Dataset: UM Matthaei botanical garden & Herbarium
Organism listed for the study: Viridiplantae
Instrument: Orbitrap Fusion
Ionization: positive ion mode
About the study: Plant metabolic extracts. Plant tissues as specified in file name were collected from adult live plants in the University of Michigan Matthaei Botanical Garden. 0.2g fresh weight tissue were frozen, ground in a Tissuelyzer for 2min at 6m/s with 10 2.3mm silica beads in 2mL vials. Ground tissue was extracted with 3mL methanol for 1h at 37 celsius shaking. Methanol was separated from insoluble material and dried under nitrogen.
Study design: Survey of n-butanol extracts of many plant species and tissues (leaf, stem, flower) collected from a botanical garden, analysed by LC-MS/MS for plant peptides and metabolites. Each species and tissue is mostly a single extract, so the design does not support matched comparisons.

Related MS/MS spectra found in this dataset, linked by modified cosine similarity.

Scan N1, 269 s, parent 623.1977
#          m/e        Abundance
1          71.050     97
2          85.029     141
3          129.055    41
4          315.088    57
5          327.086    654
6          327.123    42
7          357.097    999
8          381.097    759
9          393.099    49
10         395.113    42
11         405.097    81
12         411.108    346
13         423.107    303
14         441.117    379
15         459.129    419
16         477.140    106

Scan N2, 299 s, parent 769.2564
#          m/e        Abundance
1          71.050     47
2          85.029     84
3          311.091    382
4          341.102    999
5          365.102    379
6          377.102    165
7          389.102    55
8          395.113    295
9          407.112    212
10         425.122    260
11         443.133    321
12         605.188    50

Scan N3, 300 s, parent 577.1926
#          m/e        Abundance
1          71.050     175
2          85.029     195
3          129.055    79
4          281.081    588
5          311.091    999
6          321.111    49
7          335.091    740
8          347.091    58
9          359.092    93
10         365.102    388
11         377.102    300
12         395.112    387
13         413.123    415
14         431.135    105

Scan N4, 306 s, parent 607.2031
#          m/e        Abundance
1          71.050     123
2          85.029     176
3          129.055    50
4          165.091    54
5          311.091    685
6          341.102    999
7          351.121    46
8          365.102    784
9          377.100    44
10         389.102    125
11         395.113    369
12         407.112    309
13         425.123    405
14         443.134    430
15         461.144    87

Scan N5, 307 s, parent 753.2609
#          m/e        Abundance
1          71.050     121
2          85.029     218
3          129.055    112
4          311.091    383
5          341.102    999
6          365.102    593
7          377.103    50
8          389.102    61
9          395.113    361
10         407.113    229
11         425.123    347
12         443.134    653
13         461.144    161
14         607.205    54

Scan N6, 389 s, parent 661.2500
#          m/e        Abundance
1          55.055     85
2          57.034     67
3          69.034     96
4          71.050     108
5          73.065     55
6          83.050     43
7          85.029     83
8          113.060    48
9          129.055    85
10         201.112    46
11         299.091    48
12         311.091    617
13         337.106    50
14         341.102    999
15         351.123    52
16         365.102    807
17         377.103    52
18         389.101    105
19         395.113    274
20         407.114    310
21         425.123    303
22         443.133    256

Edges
N3 to N4: +30.010, +CH2O
N4 to N1: +15.995, +O
N4 to N5: +146.058, +C6H10O4
N4 to N2: +162.053, +C6H10O5
N4 to N6: +54.047, +C4H6

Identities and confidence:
N4: Fragment formulas: 365.102 C21H17O6+, 341.102 C19H17O6+. Putatively embinin (C29H34O14, [M+H]+): COc1ccc(-c2cc(=O)c3c(O)c(C4OC(CO)C(O)C(O)C4OC4OC(C)C(O)C(O)C4O)c(OC)cc3o2)cc1 No standard was run, so an isomer is possible.
N3: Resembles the [M+H]+ spectrum of embinin (COc1ccc(-c2cc(=O)c3c(O)c(C4OC(CO)C(O)C(O)C4OC4OC(C)C(O)C(O)C4O)c(OC)cc3o2)cc1, m/z 607.2021); the precursor differs by -CH2O. (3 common, 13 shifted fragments) That gives C28H32O13 ([M+H]+).
N1: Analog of embinin (COc1ccc(-c2cc(=O)c3c(O)c(C4OC(CO)C(O)C(O)C4OC4OC(C)C(O)C(O)C4O)c(OC)cc3o2)cc1); mass difference +15.9949, +O. 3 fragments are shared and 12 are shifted. So [M+H]+ of C29H34O15. Likely change: an extra oxygen (hydroxylated or oxidized form).
N5: C35H45O18+; most likely C35H44O18 as [M+H]+. No structure assigned.
N2: C35H45O19+; most likely C35H44O19 as [M+H]+. No structure assigned. Class: Flavonoids.
N6: C33H41O14+; most likely C33H40O14 as [M+H]+. No structure assigned. Class: Flavonoids.
